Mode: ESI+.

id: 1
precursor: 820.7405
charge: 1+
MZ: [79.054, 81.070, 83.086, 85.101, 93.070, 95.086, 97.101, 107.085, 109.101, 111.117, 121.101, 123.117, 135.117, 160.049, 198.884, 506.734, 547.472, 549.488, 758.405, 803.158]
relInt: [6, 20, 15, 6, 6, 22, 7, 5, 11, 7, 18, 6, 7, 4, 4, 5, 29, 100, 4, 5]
annotation: ["C6H7+", "C6H9+", "C6H11+", "C6H13+", "C7H9+", "C7H11+", "C7H13+", "C8H11+", "C8H13+", "C8H15+", "C9H13+", "C9H15+", "C10H15+", null, null, null, "C35H63O4+", "C35H65O4+", null, null]
Result: Lipid: TG 48:2 (C51H94O6, [M+NH4]+). RT = 10.6 min

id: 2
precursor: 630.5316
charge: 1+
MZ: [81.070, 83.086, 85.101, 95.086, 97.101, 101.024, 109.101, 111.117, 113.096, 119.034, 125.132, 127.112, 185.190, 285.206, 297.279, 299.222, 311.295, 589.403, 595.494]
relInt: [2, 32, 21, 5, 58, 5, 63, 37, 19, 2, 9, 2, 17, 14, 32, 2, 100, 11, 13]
annotation: [null, "C6H11+", "C6H13+", "C7H11+", "C7H13+", "C4H5O3+", "C8H13+", "C8H15+", "C7H13O+", null, "C9H17+", null, "C12H25O+", "C16H29O4+", "C19H37O2+", null, "C20H39O2+", null, "C36H67O6+"]
Result: C36H72NO7+; most likely C36H68O7 as [M+NH4]+. No structure assigned. Estimated probability 0.97. RT = 10.6 min

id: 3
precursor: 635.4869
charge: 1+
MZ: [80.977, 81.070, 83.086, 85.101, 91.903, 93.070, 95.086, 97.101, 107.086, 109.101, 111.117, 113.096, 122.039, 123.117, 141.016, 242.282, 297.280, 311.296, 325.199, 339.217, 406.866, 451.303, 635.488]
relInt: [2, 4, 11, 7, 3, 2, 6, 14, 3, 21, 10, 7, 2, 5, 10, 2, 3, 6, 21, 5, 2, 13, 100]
annotation: [null, "C6H9+", "C6H11+", "C6H13+", null, "C7H9+", "C7H11+", "C7H13+", "C8H11+", "C8H13+", "C8H15+", "C7H13O+", null, "C9H15+", "C4H6NaO4+", null, "C19H37O2+", null, "C16H30NaO5+", "C19H31O5+", null, "C24H44NaO6+", "C36H68NaO7+ precursor"]
Result: C36H68NaO7+; most likely C36H68O7 as [M+Na]+. No structure assigned. Another ion of the same compound would help confirm this. Estimated probability 0.90. RT = 10.7 min

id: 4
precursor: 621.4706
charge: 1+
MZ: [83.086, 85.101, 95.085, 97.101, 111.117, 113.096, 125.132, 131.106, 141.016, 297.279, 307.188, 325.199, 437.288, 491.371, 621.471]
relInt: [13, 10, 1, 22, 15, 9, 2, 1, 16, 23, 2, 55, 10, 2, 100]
annotation: ["C6H11+", "C6H13+", null, "C7H13+", "C8H15+", "C7H13O+", null, null, "C4H6NaO4+", "C19H37O2+", null, "C16H30NaO5+", "C23H42NaO6+", null, "C35H66NaO7+ precursor"]
Result: C35H66NaO7+; most likely C35H66O7 as [M+Na]+. No structure assigned. Another ion of the same compound would help confirm this. Estimated probability 0.93. RT = 10.7 min

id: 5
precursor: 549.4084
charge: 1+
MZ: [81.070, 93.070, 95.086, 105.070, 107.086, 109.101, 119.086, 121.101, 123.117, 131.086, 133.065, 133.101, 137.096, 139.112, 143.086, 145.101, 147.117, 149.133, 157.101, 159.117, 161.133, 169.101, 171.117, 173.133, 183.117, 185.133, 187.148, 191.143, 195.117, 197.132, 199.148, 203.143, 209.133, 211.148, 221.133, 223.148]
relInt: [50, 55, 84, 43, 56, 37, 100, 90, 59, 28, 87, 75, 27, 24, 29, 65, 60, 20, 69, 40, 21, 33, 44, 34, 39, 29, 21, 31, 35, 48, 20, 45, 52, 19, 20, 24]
annotation: ["C6H9+", "C7H9+", "C7H11+", "C8H9+", "C8H11+", "C8H13+", "C9H11+", "C9H13+", "C9H15+", "C10H11+", "C9H9O+", "C10H13+", "C9H13O+", "C9H15O+", "C11H11+", "C11H13+", "C11H15+", "C11H17+", "C12H13+", "C12H15+", "C12H17+", "C13H13+", "C13H15+", "C13H17+", "C14H15+", "C14H17+", "C14H19+", "C13H19O+", "C15H15+", "C15H17+", "C15H19+", "C14H19O+", "C16H17+", "C16H19+", "C17H17+", "C17H19+"]
Result: Ion formula probably C40H53O+. Estimated probability 0.76. RT = 10.7 min

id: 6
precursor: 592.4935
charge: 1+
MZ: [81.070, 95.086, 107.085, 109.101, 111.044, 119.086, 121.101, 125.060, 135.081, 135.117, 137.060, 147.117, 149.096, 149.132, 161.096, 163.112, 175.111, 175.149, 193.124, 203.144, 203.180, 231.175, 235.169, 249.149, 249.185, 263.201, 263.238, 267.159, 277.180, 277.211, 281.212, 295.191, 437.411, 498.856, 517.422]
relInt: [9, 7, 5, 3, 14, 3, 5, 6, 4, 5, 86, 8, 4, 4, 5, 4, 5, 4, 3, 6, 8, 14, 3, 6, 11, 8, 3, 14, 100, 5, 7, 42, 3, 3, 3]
annotation: ["C6H9+", "C7H11+", "C8H11+", null, "C6H7O2+", null, "C9H13+", "C7H9O2+", null, "C10H15+", "C8H9O2+", "C11H15+", "C10H13O+", "C11H17+", "C11H13O+", null, "C12H15O+", null, null, "C14H19O+", "C15H23+", "C16H23O+", null, "C15H21O3+", "C16H25O2+", "C17H27O2+", null, "C15H23O4+", "C17H25O3+", null, "C17H29O3+", "C17H27O4+", null, null, null]
Result: Ion formula probably C36H66NO5+. Estimated probability 0.53. RT = 10.9 min

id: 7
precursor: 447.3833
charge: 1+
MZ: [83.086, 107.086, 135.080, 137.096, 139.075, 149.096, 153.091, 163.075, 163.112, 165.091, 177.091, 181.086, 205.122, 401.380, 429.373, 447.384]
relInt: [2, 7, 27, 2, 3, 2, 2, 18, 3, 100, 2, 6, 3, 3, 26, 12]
annotation: [null, "C8H11+", "C9H11O+", null, null, null, null, "C10H11O2+", null, "C10H13O2+", null, "C10H13O3+", null, null, "C29H49O2+", "C29H51O3+ precursor"]
Result: Ion formula C29H51O3+; adduct and structure open. Estimated probability 1.00. RT = 10.9 min

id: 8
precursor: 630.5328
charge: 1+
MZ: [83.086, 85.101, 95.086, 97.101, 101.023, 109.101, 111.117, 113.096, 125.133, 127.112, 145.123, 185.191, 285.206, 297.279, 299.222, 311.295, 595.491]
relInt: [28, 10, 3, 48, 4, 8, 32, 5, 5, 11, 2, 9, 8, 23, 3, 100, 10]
annotation: ["C6H11+", "C6H13+", null, "C7H13+", null, "C8H13+", "C8H15+", "C7H13O+", "C9H17+", "C8H15O+", null, "C12H25O+", "C16H29O4+", "C19H37O2+", null, "C20H39O2+", null]
Result: C36H72NO7+; most likely C36H68O7 as [M+NH4]+. No structure assigned. Estimated probability 0.97. RT = 11.0 min

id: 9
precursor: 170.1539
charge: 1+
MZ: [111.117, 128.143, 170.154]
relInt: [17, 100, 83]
annotation: ["C8H15+", "C8H18N+", "C10H20NO+ precursor"]
Result: C10H20NO+; most likely C10H19NO as [M+H]+. No structure assigned. Estimated probability 0.92. RT = 11.0 min

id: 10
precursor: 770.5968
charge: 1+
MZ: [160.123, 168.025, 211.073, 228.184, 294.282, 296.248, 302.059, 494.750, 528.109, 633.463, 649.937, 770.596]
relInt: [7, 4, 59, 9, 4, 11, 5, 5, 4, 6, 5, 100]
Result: No annotation. RT = 11.1 min

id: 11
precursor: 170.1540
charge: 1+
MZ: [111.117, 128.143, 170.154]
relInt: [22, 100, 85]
annotation: ["C8H15+", "C8H18N+", "C10H20NO+ precursor"]
Result: C10H20NO+; most likely C10H19NO as [M+H]+. No structure assigned. Estimated probability 0.92. RT = 11.2 min

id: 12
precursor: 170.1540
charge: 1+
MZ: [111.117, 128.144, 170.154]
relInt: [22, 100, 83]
annotation: ["C8H15+", "C8H18N+", "C10H20NO+ precursor"]
Result: C10H20NO+; most likely C10H19NO as [M+H]+. No structure assigned. Estimated probability 0.92. RT = 11.3 min

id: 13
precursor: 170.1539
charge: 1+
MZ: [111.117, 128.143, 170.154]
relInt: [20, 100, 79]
annotation: ["C8H15+", "C8H18N+", "C10H20NO+ precursor"]
Result: C10H20NO+; most likely C10H19NO as [M+H]+. No structure assigned. Estimated probability 0.92. RT = 11.4 min

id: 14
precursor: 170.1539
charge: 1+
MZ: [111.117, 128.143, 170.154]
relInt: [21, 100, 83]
annotation: ["C8H15+", "C8H18N+", "C10H20NO+ precursor"]
Result: C10H20NO+; most likely C10H19NO as [M+H]+. No structure assigned. Estimated probability 0.92. RT = 11.5 min

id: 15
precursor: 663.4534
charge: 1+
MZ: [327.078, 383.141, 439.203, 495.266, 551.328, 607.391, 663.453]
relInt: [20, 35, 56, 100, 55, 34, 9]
annotation: [null, "C22H24O4P+", "C26H32O4P+", "C30H40O4P+", "C34H48O4P+", "C38H56O4P+", "C42H64O4P+ precursor"]
Result: Neutral formula C42H63O4P ([M+H]+); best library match Tris(2,4-di-tert-butylphenyl)phosphate, SMILES CC(C)(C)c1ccc(OP(=O)(Oc2ccc(C(C)(C)C)cc2C(C)(C)C)Oc2ccc(C(C)(C)C)cc2C(C)(C)C)c(C(C)(C)C)c1. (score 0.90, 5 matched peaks). RT = 11.8 min

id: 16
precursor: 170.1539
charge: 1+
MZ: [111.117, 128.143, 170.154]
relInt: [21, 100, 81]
annotation: ["C8H15+", "C8H18N+", "C10H20NO+ precursor"]
Result: C10H20NO+; most likely C10H19NO as [M+H]+. No structure assigned. Estimated probability 0.92. RT = 11.9 min

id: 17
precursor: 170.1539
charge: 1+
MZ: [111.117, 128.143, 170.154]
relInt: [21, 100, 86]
annotation: ["C8H15+", "C8H18N+", "C10H20NO+ precursor"]
Result: C10H20NO+; most likely C10H19NO as [M+H]+. No structure assigned. Estimated probability 0.92. RT = 12.0 min

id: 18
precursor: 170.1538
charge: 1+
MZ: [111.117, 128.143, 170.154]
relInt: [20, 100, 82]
annotation: ["C8H15+", "C8H18N+", "C10H20NO+ precursor"]
Result: C10H20NO+; most likely C10H19NO as [M+H]+. No structure assigned. Estimated probability 0.92. RT = 12.1 min

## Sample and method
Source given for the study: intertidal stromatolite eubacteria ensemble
Instrument: Q Exactive
Study design: Stromatolite samples from an intertidal pool were profiled by LC-MS/MS for natural products. Four subsamples (flags) were extracted, and one bulk extract was separated into C18 flash chromatography fractions.
Preparation in this study: Stromatolite extracts and Combiflash C18 fractions analysed by LC-MS/MS on a Q Exactive.
Run details: setting: intertidal pool
Data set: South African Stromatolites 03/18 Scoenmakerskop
